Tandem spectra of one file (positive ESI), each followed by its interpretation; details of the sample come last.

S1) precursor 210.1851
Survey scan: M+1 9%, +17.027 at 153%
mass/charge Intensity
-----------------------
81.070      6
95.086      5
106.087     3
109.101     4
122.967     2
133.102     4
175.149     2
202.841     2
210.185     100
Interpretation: The ion is C13H24NO+. Observed at 173 s. Energy setting: 25.
Fragment ions: m/z 210.185 C13H24NO+ precursor; m/z 175.149 C13H19+ (loss of H2O + NH3); m/z 133.102 C10H13+ (loss of C3H11NO); m/z 109.101 C8H13+ (loss of C5H11NO); m/z 95.086 C7H11+ (loss of C6H13NO); m/z 81.070 C6H9+ (loss of C7H15NO)

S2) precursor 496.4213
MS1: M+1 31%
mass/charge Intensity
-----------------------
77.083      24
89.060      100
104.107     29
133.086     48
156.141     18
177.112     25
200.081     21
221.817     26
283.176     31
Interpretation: The ion is C26H58NO7+. Observed at 158 s. Energy setting: 25.
Fragment ions: m/z 283.176 C12H27O7+

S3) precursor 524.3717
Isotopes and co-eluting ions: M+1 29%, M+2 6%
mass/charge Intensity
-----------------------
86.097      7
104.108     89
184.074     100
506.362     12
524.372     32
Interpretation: LPC 18:0, C26H54NO7P, [M+H]+; lysophosphatidylcholine by its class-specific fragments. Observed at 154 s. Energy setting: 25.
Fragment ions: m/z 524.372 C26H55NO7P+ precursor; m/z 506.362 C26H53NO6P+ (loss of H2O); m/z 184.074 C5H15NO4P+; m/z 104.108 C5H14NO+; m/z 86.097 C5H12N+

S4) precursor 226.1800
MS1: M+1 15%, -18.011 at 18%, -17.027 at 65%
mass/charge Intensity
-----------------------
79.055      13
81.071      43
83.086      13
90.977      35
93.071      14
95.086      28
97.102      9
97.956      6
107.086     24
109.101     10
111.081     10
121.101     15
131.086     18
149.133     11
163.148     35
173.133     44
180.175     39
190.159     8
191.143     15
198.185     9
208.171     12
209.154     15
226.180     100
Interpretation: The ion is C13H24NO2+. Observed at 171 s. Energy setting: 25.
Fragment ions: m/z 226.180 C13H24NO2+ precursor; m/z 209.154 C13H21O2+ (loss of NH3); m/z 208.171 C13H22NO+ (loss of H2O); m/z 198.185 C12H24NO+ (loss of CO); m/z 191.143 C13H19O+ (loss of H2O + NH3); m/z 190.159 C13H20N+ (loss of 2 H2O); m/z 180.175 C12H22N+ (loss of CH2O2); m/z 173.133 C13H17+ (loss of 2 H2O + NH3); m/z 149.133 C11H17+ (loss of C2H7NO2); m/z 131.086 C10H11+ (loss of C3H13NO2); m/z 121.101 C9H13+ (loss of C4H11NO2); m/z 111.081 C7H11O+ (loss of C6H13NO); m/z 109.101 C8H13+ (loss of C5H11NO2); m/z 107.086 C8H11+ (loss of C5H13NO2); m/z 97.102 C7H13+ (loss of C6H11NO2); m/z 95.086 C7H11+ (loss of C6H13NO2); m/z 93.071 C7H9+ (loss of C6H15NO2); m/z 83.086 C6H11+ (loss of C7H13NO2); m/z 81.071 C6H9+ (loss of C7H15NO2); m/z 79.055 C6H7+ (loss of C7H17NO2)

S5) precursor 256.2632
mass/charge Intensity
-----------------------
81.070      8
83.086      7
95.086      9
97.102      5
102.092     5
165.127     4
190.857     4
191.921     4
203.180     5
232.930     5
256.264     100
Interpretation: The ion is C16H34NO+. Observed at 247 s. Energy setting: 25.
Structure candidates for C16H33NO [M+H]+, most likely first: Palmitamide, CCCCCCCCCCCCCCCC(N)=O, p=18%; other, p=82%
Fragment ions: m/z 256.264 C16H34NO+ precursor; m/z 102.092 C5H12NO+ (loss of C11H22); m/z 97.102 C7H13+ (loss of C9H21NO); m/z 95.086 C7H11+ (loss of C9H23NO); m/z 83.086 C6H11+ (loss of C10H23NO); m/z 81.070 C6H9+ (loss of C10H25NO)

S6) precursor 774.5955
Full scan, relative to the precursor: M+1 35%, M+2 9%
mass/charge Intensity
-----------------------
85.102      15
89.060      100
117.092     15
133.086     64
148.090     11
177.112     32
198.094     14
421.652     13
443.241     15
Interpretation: C39H84NO13+; most likely C39H80O13 as [M+NH4]+. No structure assigned. Class: Organooxygen compounds. Observed at 166 s. Energy setting: 25.
Structure candidates for C39H80O13 [M+NH4]+, most likely first: CCCCCCCCCCCCCCCOCCOCCOCCOCCOCCOCCOCCOCCOCCOCCOCCOCCO, p=49%; other, p=51%
Fragment ions: m/z 177.112 C8H17O4+; m/z 148.090 C10H12O+•; m/z 133.086 C6H13O3+; m/z 117.092 C6H13O2+; m/z 89.060 C4H9O2+; m/z 85.102 C6H13+

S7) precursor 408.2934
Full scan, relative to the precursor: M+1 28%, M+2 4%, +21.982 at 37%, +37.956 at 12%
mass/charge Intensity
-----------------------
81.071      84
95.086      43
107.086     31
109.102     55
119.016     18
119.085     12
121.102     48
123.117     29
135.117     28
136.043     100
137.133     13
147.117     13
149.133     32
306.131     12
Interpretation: C24H42NO2S+; most likely C24H41NO2S as [M+H]+. No structure assigned. Class: Prenol lipids. Observed at 149 s. Energy setting: 25.
Structure candidates for C24H41NO2S [M+H]+, most likely first: COC(=O)C(N)CSCC=C(C)CCC=C(C)CCC=C(C)CCC=C(C)C, p=37%; COC(=O)C(CS)NCC=C(C)CCC=C(C)CCC=C(C)CCC=C(C)C, p=4%; COC(=O)C(N)CSC(C=C(C)CCC=C(C)C)CC=C(C)CCC=C(C)C, p=3%; other, p=56%
Fragment ions: m/z 149.133 C11H17+; m/z 147.117 C11H15+; m/z 137.133 C10H17+; m/z 136.043 C4H10NO2S+; m/z 135.117 C10H15+; m/z 123.117 C9H15+; m/z 121.102 C9H13+; m/z 119.016 C4H7O2S+; m/z 109.102 C8H13+; m/z 107.086 C8H11+; m/z 95.086 C7H11+; m/z 81.071 C6H9+

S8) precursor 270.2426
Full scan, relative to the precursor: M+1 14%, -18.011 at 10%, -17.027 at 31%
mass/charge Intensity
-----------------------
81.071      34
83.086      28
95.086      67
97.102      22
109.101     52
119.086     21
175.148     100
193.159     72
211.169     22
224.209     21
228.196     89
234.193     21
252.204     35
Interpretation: The ion is C16H32NO2+. Observed at 173 s. Energy setting: 25.
Fragment ions: m/z 228.196 C13H26NO2+ (loss of C3H6); m/z 193.159 C13H21O+ (loss of C3H11NO); m/z 175.148 C13H19+ (loss of C3H13NO2); m/z 119.086 C9H11+ (loss of C7H21NO2); m/z 109.101 C8H13+ (loss of C8H19NO2); m/z 97.102 C7H13+ (loss of C9H19NO2); m/z 95.086 C7H11+ (loss of C9H21NO2); m/z 83.086 C6H11+ (loss of C10H21NO2); m/z 81.071 C6H9+ (loss of C10H23NO2)

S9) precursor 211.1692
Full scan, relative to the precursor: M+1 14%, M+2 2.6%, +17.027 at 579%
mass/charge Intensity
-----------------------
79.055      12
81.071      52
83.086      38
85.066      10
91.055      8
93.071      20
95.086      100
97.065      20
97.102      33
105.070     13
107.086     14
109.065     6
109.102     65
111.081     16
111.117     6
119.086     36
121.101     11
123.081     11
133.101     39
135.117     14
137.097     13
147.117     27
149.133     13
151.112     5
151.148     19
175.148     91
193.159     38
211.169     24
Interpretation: The ion is C13H23O2+. Observed at 171 s. Energy setting: 25.
Fragment ions: m/z 211.169 C13H23O2+ precursor; m/z 193.159 C13H21O+ (loss of H2O); m/z 175.148 C13H19+ (loss of 2 H2O); m/z 151.148 C11H19+ (loss of C2H4O2); m/z 151.112 C10H15O+ (loss of C3H8O); m/z 149.133 C11H17+ (loss of C2H6O2); m/z 147.117 C11H15+ (loss of C2H8O2); m/z 137.097 C9H13O+ (loss of C4H10O); m/z 135.117 C10H15+ (loss of C3H8O2); m/z 133.101 C10H13+ (loss of C3H10O2); m/z 123.081 C8H11O+ (loss of C5H12O); m/z 121.101 C9H13+ (loss of C4H10O2); m/z 111.117 C8H15+ (loss of C5H8O2); m/z 111.081 C7H11O+ (loss of C6H12O); m/z 109.102 C8H13+ (loss of C5H10O2); m/z 109.065 C7H9O+ (loss of C6H14O); m/z 107.086 C8H11+ (loss of C5H12O2); m/z 105.070 C8H9+ (loss of C5H14O2); m/z 97.102 C7H13+ (loss of C6H10O2); m/z 97.065 C6H9O+ (loss of C7H14O); m/z 95.086 C7H11+ (loss of C6H12O2); m/z 93.071 C7H9+ (loss of C6H14O2); m/z 91.055 C7H7+ (loss of C6H16O2); m/z 85.066 C5H9O+ (loss of C8H14O); m/z 83.086 C6H11+ (loss of C7H12O2); m/z 81.071 C6H9+ (loss of C7H14O2); m/z 79.055 C6H7+ (loss of C7H16O2)

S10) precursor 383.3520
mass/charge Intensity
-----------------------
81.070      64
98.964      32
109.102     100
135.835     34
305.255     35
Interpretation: The ion is C24H47O3+. Observed at 234 s. Energy setting: 25.
Structure candidates for C24H46O3 [M+H]+, most likely first: 4-(oxolan-2-yl)butan-2-yl hexadecanoate, CCCCCCCCCCCCCCCC(=O)OC(C)CCC1CCCO1, p=9%; CCC=CCC(O)CCOC(=O)CCCCCCCCCCCCCCC (in silico), p=6%; [(6S)-6-hydroxy-3-methylhenicos-3-enyl] acetate, CCCCCCCCCCCCCCCC(O)CC=C(C)CCOC(C)=O, p=4%; CCCCCCCCCCCCCCCC(=O)OC(C)C1CCC(O)CC1 (in silico), p=3%; other, p=78%
Fragment ions: m/z 109.102 C8H13+; m/z 81.070 C6H9+

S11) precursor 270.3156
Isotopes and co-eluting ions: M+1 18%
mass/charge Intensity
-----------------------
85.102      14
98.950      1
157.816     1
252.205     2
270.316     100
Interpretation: The ion is C18H40N+. Class: Organonitrogen compounds. Observed at 159 s. Energy setting: 25.
Fragment ions: m/z 270.316 C18H40N+ precursor; m/z 85.102 C6H13+ (loss of C12H27N)

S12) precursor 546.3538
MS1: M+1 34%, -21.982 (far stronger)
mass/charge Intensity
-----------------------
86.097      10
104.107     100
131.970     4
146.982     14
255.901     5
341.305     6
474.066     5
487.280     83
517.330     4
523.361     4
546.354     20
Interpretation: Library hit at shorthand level: LPC 18:0 | C26H54NO7P | [M+Na]+. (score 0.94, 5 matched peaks). Observed at 151 s. Energy setting: 25.
Fragment ions: m/z 546.354 C26H54NNaO7P+ precursor; m/z 487.280 C23H45NaO7P+ (loss of C3H9N); m/z 146.982 C2H5NaO4P+; m/z 104.107 C5H14NO+; m/z 86.097 C5H12N+

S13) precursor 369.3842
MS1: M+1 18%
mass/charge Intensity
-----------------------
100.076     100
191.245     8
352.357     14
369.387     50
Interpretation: The ion is C23H49N2O+. Observed at 160 s. Energy setting: 25.
Structure candidates for C23H48N2O [M+H]+, most likely first: N-[2-[heptadecyl(methyl)amino]ethyl]-N-methylacetamide, CCCCCCCCCCCCCCCCCN(C)CCN(C)C(C)=O, p=7%; 4-amino-N-octadecylpentanamide, CCCCCCCCCCCCCCCCCCNC(=O)CCC(C)N, p=3%; other, p=90%
Fragment ions: m/z 369.387 C23H49N2O+ precursor; m/z 100.076 C5H10NO+

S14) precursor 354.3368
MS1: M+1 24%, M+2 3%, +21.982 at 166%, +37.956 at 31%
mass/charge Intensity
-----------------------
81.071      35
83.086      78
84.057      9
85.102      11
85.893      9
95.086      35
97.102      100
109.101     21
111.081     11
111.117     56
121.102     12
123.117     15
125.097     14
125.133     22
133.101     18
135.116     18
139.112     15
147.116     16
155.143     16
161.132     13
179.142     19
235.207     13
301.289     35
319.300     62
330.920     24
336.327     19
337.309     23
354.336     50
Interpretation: The ion is C22H44NO2+. Observed at 154 s. Energy setting: 25.
Fragment ions: m/z 354.336 C22H44NO2+ precursor; m/z 336.327 C22H42NO+ (loss of H2O); m/z 319.300 C22H39O+ (loss of H2O + NH3); m/z 161.132 C12H17+ (loss of C10H27NO2); m/z 155.143 C10H19O+ (loss of C12H25NO); m/z 139.112 C9H15O+; m/z 133.101 C10H13+; m/z 125.133 C9H17+; m/z 125.097 C8H13O+; m/z 123.117 C9H15+; m/z 121.102 C9H13+; m/z 111.117 C8H15+; m/z 111.081 C7H11O+; m/z 109.101 C8H13+; m/z 97.102 C7H13+; m/z 95.086 C7H11+; m/z 85.102 C6H13+; m/z 83.086 C6H11+; m/z 81.071 C6H9+

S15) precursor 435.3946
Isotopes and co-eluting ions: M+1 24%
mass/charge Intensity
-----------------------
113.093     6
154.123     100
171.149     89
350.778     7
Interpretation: The ion is C27H51N2O2+. Observed at 143 s. Energy setting: 25.
Fragment ions: m/z 171.149 C9H19N2O+; m/z 154.123 C9H16NO+

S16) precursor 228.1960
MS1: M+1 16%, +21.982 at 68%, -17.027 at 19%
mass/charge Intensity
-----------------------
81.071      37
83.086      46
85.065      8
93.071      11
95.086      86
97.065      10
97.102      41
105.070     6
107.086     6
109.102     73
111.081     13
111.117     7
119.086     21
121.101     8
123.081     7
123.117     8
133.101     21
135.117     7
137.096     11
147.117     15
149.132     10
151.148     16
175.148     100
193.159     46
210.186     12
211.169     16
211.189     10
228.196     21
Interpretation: The ion is C13H26NO2+. Class: Fatty Acyls. Observed at 169 s. Energy setting: 25.
Fragment ions: m/z 228.196 C13H26NO2+ precursor; m/z 211.169 C13H23O2+ (loss of NH3); m/z 210.186 C13H24NO+ (loss of H2O); m/z 193.159 C13H21O+ (loss of H2O + NH3); m/z 175.148 C13H19+ (loss of 2 H2O + NH3); m/z 151.148 C11H19+ (loss of C2H7NO2); m/z 149.132 C11H17+ (loss of C2H9NO2); m/z 147.117 C11H15+ (loss of C2H11NO2); m/z 135.117 C10H15+ (loss of C3H11NO2); m/z 133.101 C10H13+ (loss of C3H13NO2); m/z 123.117 C9H15+ (loss of C4H11NO2); m/z 123.081 C8H11O+ (loss of C5H15NO); m/z 121.101 C9H13+ (loss of C4H13NO2); m/z 119.086 C9H11+ (loss of C4H15NO2); m/z 111.117 C8H15+ (loss of C5H11NO2); m/z 111.081 C7H11O+ (loss of C6H15NO); m/z 109.102 C8H13+ (loss of C5H13NO2); m/z 107.086 C8H11+ (loss of C5H15NO2); m/z 105.070 C8H9+ (loss of C5H17NO2); m/z 97.102 C7H13+ (loss of C6H13NO2); m/z 97.065 C6H9O+ (loss of C7H17NO); m/z 95.086 C7H11+ (loss of C6H15NO2); m/z 93.071 C7H9+ (loss of C6H17NO2); m/z 85.065 C5H9O+ (loss of C8H17NO); m/z 83.086 C6H11+ (loss of C7H15NO2); m/z 81.071 C6H9+ (loss of C7H17NO2)

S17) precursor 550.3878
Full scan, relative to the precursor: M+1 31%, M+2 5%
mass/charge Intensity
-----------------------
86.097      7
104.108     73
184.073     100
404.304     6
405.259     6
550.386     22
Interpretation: [M+H]+ of LPC 20:1, C28H56NO7P (rule-based lipid annotation). The chain is known only by its carbons and double bonds. Observed at 155 s. Energy setting: 25.
Fragment ions: m/z 550.386 C28H57NO7P+ precursor; m/z 184.073 C5H15NO4P+; m/z 104.108 C5H14NO+; m/z 86.097 C5H12N+

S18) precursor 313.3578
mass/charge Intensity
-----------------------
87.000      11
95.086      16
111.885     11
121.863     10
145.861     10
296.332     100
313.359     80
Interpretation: The ion is C20H45N2+. Observed at 153 s. Energy setting: 25.
Fragment ions: m/z 313.359 C20H45N2+ precursor; m/z 296.332 C20H42N+ (loss of NH3); m/z 95.086 C7H11+

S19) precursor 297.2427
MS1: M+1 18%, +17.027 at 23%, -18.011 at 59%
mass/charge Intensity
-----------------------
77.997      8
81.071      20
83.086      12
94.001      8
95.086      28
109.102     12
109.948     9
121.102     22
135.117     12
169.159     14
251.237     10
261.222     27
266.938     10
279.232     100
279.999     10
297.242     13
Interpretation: The ion is C18H33O3+. Observed at 163 s. Energy setting: 25.
Fragment ions: m/z 297.242 C18H33O3+ precursor; m/z 279.232 C18H31O2+ (loss of H2O); m/z 261.222 C18H29O+ (loss of 2 H2O); m/z 169.159 C11H21O+ (loss of C7H12O2); m/z 135.117 C10H15+ (loss of C8H18O3); m/z 121.102 C9H13+ (loss of C9H20O3); m/z 109.102 C8H13+ (loss of C10H20O3); m/z 95.086 C7H11+; m/z 83.086 C6H11+; m/z 81.071 C6H9+

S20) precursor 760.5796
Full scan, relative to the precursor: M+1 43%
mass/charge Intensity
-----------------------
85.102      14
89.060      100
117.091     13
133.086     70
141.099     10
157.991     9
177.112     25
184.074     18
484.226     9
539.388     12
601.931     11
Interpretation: C38H82NO13+; most likely C38H78O13 as [M+NH4]+. No structure assigned. Class: Organooxygen compounds. Observed at 137 s. Energy setting: 25.
Structure candidates for C38H78O13 [M+NH4]+, most likely first: CCCCCCCCCCCCCCOCCOCCOCCOCCOCCOCCOCCOCCOCCOCCOCCOCCO, p=30%; other, p=70%
Fragment ions: m/z 184.074 C9H12O4+•; m/z 177.112 C8H17O4+; m/z 133.086 C6H13O3+; m/z 117.091 C6H13O2+; m/z 89.060 C4H9O2+; m/z 85.102 C6H13+

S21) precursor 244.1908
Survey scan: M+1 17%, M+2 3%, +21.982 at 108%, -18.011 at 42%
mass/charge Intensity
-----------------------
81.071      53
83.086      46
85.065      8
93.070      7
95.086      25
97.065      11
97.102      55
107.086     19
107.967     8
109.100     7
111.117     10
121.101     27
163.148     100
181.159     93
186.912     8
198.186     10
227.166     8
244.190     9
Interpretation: The ion is C13H26NO3+. Observed at 186 s. Energy setting: 25.
Fragment ions: m/z 244.190 C13H26NO3+ precursor; m/z 227.166 C13H23O3+ (loss of NH3); m/z 198.186 C12H24NO+ (loss of CH2O2); m/z 181.159 C12H21O+ (loss of CH5NO2); m/z 163.148 C12H19+ (loss of CH7NO3); m/z 121.101 C9H13+ (loss of C4H13NO3); m/z 111.117 C8H15+ (loss of C5H11NO3); m/z 107.086 C8H11+ (loss of C5H15NO3); m/z 97.102 C7H13+ (loss of C6H13NO3); m/z 97.065 C6H9O+ (loss of C7H17NO2); m/z 95.086 C7H11+ (loss of C6H15NO3); m/z 93.070 C7H9+ (loss of C6H17NO3); m/z 85.065 C5H9O+ (loss of C8H17NO2); m/z 83.086 C6H11+ (loss of C7H15NO3); m/z 81.071 C6H9+ (loss of C7H17NO3)

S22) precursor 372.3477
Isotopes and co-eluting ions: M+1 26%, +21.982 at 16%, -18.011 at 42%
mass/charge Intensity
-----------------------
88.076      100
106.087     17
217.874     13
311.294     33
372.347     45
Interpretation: C22H46NO3+; most likely C22H45NO3 as [M+H]+. No structure assigned. Observed at 166 s. Energy setting: 25.
Structure candidates for C22H45NO3 [M+H]+, most likely first: 2-(2-hydroxyethylamino)ethyl octadecanoate, CCCCCCCCCCCCCCCCCC(=O)OCCNCCO, p=19%; N,N-bis(2-hydroxyethyl)octadecanamide, CCCCCCCCCCCCCCCCCC(=O)N(CCO)CCO, p=16%; other, p=65%
Fragment ions: m/z 372.347 C22H46NO3+ precursor; m/z 106.087 C4H12NO2+; m/z 88.076 C4H10NO+

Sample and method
Organism or sample type: Homo sapiens
Mass spectrometer: Thermo Q Exactive Orbitrap
Run details: blank injection
Sample: extract: methanol-chloroform lipid extraction; material: renal cancer cells; method: positive ion mode; genotype: control shRNA (shNC); medium: DMEM with 10% fetal bovine serum; strain: RCC4
Dataset: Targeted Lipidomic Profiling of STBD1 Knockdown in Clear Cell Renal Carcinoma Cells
